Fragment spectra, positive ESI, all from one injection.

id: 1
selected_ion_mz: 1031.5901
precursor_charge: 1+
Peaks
> 319.2456 → 2.3
> 337.2528 → 13.2
> 338.2592 → 3.0
> 462.2680 → 100.0 <C26H40NO4S+>
> 463.2710 → 27.0
> 464.2715 → 6.7
> 465.2724 → 1.5
> 480.2779 → 43.4
> 481.2811 → 12.1
> 482.2816 → 3.8
> 498.2891 → 30.0 <C26H44NO6S+>
> 499.2912 → 8.0
> 500.2917 → 2.4
> 516.2988 → 9.7
> 517.3029 → 3.4
> 518.3057 → 1.0
> 1031.5907 → 5.7 <precursor>
Composition C52H91N2O14S2+; not identified further. Class: Steroids and steroid derivatives. Confidence 1.00. Retention 4.9 min.
Candidates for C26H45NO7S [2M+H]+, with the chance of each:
- Taurocholic acid, CC(CCC(=O)NCCS(=O)(=O)O)C1CCC2C3C(O)CC4CC(O)CCC4(C)C3CC(O)C12C (0.30)
- CC1CC(O)CC2CC(O)C3C(CC(O)C4(C)C(C(C)CCC(=O)NCCS(=O)(=O)O)CCC34)C12 (0.03)
- other (0.67)

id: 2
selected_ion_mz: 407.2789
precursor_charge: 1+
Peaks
> 131.0858 → 14.0 <C10H11+>
> 145.1011 → 38.1 <C11H13+>
> 147.1168 → 22.9 <C11H15+>
> 157.1030 → 20.6
> 159.1156 → 14.5
> 163.1110 → 14.4
> 169.1005 → 15.5
> 173.1325 → 13.2 <C13H17+>
> 185.1322 → 16.3 <C14H17+>
> 197.1326 → 22.4 <C15H17+>
> 199.1478 → 26.8 <C15H19+>
> 211.1480 → 16.2 <C16H19+>
> 213.1642 → 24.6 <C16H21+>
> 227.1414 → 22.4
> 229.1585 → 17.1 <C16H21O+>
> 245.1539 → 20.4 <C16H21O2+>
> 307.2434 → 22.6 <C23H31+>
> 325.2501 → 26.8
> 335.2381 → 35.2 <C24H31O+ loss of H8O4>
> 353.2479 → 100.0 <C24H33O2+ loss of 3 H2O>
> 354.2496 → 20.2
> 371.2582 → 49.6 <C24H35O3+ loss of 2 H2O>
Composition C24H39O5+; not identified further. Confidence 1.00. Retention 5.0 min.
Candidates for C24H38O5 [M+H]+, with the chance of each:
- 7-Ketodeoxycholic acid, CC(CCC(=O)O)C1CCC2C3C(=O)CC4CC(O)CCC4(C)C3CC(O)C12C (0.10)
- other (0.90)

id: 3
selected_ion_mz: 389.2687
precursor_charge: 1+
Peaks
> 107.0864 → 18.5 <C8H11+>
> 131.0853 → 14.6 <C10H11+>
> 145.1012 → 23.2 <C11H13+>
> 157.1014 → 19.5 <C12H13+>
> 159.1167 → 29.5 <C12H15+>
> 173.1322 → 15.1 <C13H17+>
> 183.1164 → 13.9 <C14H15+>
> 185.1331 → 23.3 <C14H17+>
> 197.1326 → 19.2 <C15H17+>
> 199.1478 → 19.8 <C15H19+>
> 209.1325 → 13.9 <C16H17+>
> 211.1487 → 20.8 <C16H19+>
> 223.1482 → 16.3
> 227.1433 → 29.3 <C16H19O+>
> 229.1582 → 19.5
> 243.1744 → 15.3
> 261.1839 → 16.7
> 335.2364 → 51.1
> 336.2395 → 15.8
> 353.2471 → 100.0 <C24H33O2+ loss of 2 H2O>
> 354.2512 → 26.0
> 371.2576 → 54.3
[M+H-2H2O]+ of 3alpha,6beta,7beta,12alpha-Tetrahydroxy-5beta-cholan-24-oic Acid (C24H40O6); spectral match. CC(CCC(=O)O)C1CCC2C3C(O)C(O)C4CC(O)CCC4(C)C3CC(O)C12C The isomer 2b-Hydroxycholate (CC(CCC(=O)O)C1CCC2C3C(O)CC4CC(O)C(O)CC4(C)C3CC(O)C12C) fits about as well. Retention 5.1 min.

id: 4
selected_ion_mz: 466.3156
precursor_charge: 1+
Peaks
> 107.0863 → 16.1 <C8H11+>
> 119.0858 → 16.9 <C9H11+>
> 121.1010 → 15.7 <C9H13+>
> 126.0218 → 16.5
> 145.1009 → 13.9 <C11H13+>
> 158.0816 → 22.6 <C7H12NO3+>
> 171.1159 → 18.8
> 185.1338 → 13.3 <C14H17+>
> 199.1505 → 23.9
> 209.1325 → 27.4 <C16H17+>
> 211.1499 → 20.6
> 213.1631 → 42.6
> 215.1792 → 14.1 <C16H23+>
> 223.1449 → 15.1
> 225.1637 → 14.6 <C17H21+>
> 227.1409 → 28.3
> 239.1815 → 14.0
> 319.2411 → 30.6
> 320.2448 → 18.0 <C16H34NO5+>
> 337.2523 → 75.7 <C24H33O+>
> 412.2857 → 100.0 <C26H38NO3+ loss of 3 H2O>
> 413.2854 → 22.0
Composition C26H44NO6+; not identified further. Class: Steroids and steroid derivatives. Confidence 0.94. Retention 5.2 min.

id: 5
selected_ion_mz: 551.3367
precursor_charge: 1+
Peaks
> 85.0298 → 20.9
> 121.1017 → 5.9 <C9H13+>
> 126.0228 → 30.5 <C2H8NO3S+>
> 144.1018 → 11.5 <C7H14NO2+>
> 219.2079 → 4.7 <C11H27N2O2+>
> 237.2170 → 4.8
> 265.2162 → 7.0 <C17H29O2+>
> 282.2446 → 5.7
> 283.2271 → 9.7 <C17H31O3+>
> 301.2390 → 16.4 <C17H33O4+>
> 339.2501 → 7.6 <C15H35N2O6+>
> 372.2189 → 15.3
> 373.2253 → 4.8
> 390.2339 → 11.6
> 425.3358 → 9.1
> 426.3228 → 69.9 <C24H44NO5+>
> 427.3231 → 27.6
> 454.2917 → 15.7
> 466.2546 → 5.1
> 483.2547 → 5.8
> 549.4035 → 7.8
> 551.3375 → 100.0 <precursor>
Likely formula C26H50N2O8S ([M+H]+, ion C26H51N2O8S+). Class: Fatty Acyls. Confidence 0.92. Retention 5.2 min.
Candidates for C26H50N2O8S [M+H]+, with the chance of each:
- C[N+](C)(C)CC(CC(=O)[O-])OC(=O)CCCCCCCCCCCCCCCC(=O)NCCS(=O)(=O)O (in silico) (0.20)
- other (0.80)

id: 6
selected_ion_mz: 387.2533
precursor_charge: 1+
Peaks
> 131.0835 → 15.2
> 145.1011 → 16.8 <C11H13+>
> 155.0866 → 37.5 <C12H11+>
> 157.1022 → 17.6 <C12H13+>
> 159.1168 → 17.6 <C12H15+>
> 169.1018 → 32.3 <C13H13+>
> 173.0972 → 48.4 <C12H13O+>
> 173.1320 → 14.1 <C13H17+>
> 175.1133 → 21.8
> 183.1168 → 37.0 <C14H15+>
> 185.1313 → 22.4
> 195.1172 → 24.7 <C15H15+>
> 197.1330 → 31.0 <C15H17+>
> 209.1329 → 20.8 <C16H17+>
> 210.1424 → 48.9
> 211.1467 → 18.5
> 223.1492 → 14.6 <C17H19+>
> 275.1791 → 19.8 <C21H23+>
> 311.2006 → 89.5 <C21H27O2+ loss of C3H8O2>
> 351.2302 → 20.4
> 369.2420 → 100.0 <C24H33O3+ loss of H2O>
> 370.2447 → 28.0
Composition C24H35O4+; not identified further. Confidence 1.00. Retention 5.7 min.
Candidates, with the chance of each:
- 12alpha-hydroxy-3-oxochola-4,6-dien-24-oate, CC(CCC(=O)O)C1CCC2C3C=CC4=CC(=O)CCC4(C)C3CC(O)C12C as [M+H]+ (0.30)
- 7alpha,12alpha-dihydroxy-3-oxochol-4-en-24-oate, CC(CCC(=O)O)C1CCC2C3C(O)CC4=CC(=O)CCC4(C)C3CC(O)C12C as [M+H-H2O]+ (0.05)
- other (0.65)

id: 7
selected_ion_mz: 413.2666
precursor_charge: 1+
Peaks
> 95.0872 → 4.0
> 107.0867 → 6.1 <C8H11+>
> 119.0865 → 5.6 <C9H11+>
> 121.1013 → 4.6 <C9H13+>
> 133.1015 → 6.1 <C10H13+>
> 135.1168 → 5.5 <C10H15+>
> 145.1012 → 4.2 <C11H13+>
> 147.1164 → 6.6 <C11H15+>
> 159.1176 → 5.2 <C12H15+>
> 161.1331 → 5.9 <C12H17+>
> 175.1474 → 5.0
> 211.1491 → 4.2 <C16H19+>
> 213.1658 → 4.0
> 215.1798 → 4.2 <C16H23+>
> 247.1697 → 4.0 <C16H23O2+>
> 337.2553 → 6.1
> 355.2626 → 12.3 <C22H36NaO2+ loss of C2H2O2>
> 357.2780 → 18.1 <C22H38NaO2+ loss of C2O2>
> 358.2807 → 4.4
> 397.3128 → 5.3
> 411.2217 → 10.5
> 413.2662 → 100.0 <precursor>
Composition C24H38NaO4+; not identified further. Class: Steroids and steroid derivatives. Possibly formed in the source. Confidence 1.00. Retention 6.4 min.

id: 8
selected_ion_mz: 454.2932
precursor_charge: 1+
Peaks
> 95.0864 → 6.1 <C7H11+>
> 137.1311 → 5.4
> 147.1152 → 5.3
> 155.0107 → 9.4 <C3H8O5P+>
> 173.0229 → 5.2
> 239.2403 → 6.3
> 282.2779 → 21.2
> 313.2755 → 100.0 <C19H37O3+>
> 314.2808 → 24.1
Fragments are those of a lysophosphatidylethanolamine. Mass fits LPE 16:0, C21H44NO7P, as [M+H]+. Retention 6.8 min.

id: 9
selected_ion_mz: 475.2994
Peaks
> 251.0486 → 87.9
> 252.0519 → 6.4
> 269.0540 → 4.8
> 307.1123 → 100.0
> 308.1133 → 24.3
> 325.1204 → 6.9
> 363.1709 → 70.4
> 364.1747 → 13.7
No annotation. Retention 8.9 min.

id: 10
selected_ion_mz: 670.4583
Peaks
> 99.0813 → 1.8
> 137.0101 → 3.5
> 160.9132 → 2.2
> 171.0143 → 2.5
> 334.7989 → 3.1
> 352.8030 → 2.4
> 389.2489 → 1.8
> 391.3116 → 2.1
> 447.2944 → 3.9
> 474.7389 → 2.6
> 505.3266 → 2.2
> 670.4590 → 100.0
Unknown. Retention 9.0 min.

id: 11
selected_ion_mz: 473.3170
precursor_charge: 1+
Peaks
> 184.8871 → 6.5
> 249.0707 → 18.5
> 251.0490 → 5.2
> 305.1318 → 59.1 <C17H22O3P+>
> 306.1316 → 12.1
> 361.1931 → 100.0 <C21H30O3P+>
> 362.1982 → 36.2
> 363.1729 → 8.1
> 417.2625 → 14.4
Likely formula C29H45O3P ([M+H]+, ion C29H46O3P+). Class: Benzene and substituted derivatives. Confidence 0.93. Retention 9.4 min.
Candidates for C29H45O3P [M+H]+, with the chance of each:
- CC(C)(C)c1ccc(OP(C)(=O)Oc2ccc(C(C)(C)C)cc2C(C)(C)C)c(C(C)(C)C)c1 (0.25)
- bis(2,4-ditert-butylphenyl) methyl phosphite, COP(Oc1ccc(C(C)(C)C)cc1C(C)(C)C)Oc1ccc(C(C)(C)C)cc1C(C)(C)C (0.14)
- Cc1cc(C(C)(C)C)c(OP(O)Oc2ccc(C(C)(C)C)cc2C(C)(C)C)c(C(C)(C)C)c1 (0.11)
- other (0.50)

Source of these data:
Organism: Acinonyx jubatus
Mass spectrometer: maXis
Study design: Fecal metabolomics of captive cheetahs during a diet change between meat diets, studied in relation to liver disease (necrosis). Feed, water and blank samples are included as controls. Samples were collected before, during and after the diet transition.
Sample metadata: health: healthy; material: feces; method: C18 positive ESI maXis; time: DAY 13; treatment: diet change to new meat diet
Data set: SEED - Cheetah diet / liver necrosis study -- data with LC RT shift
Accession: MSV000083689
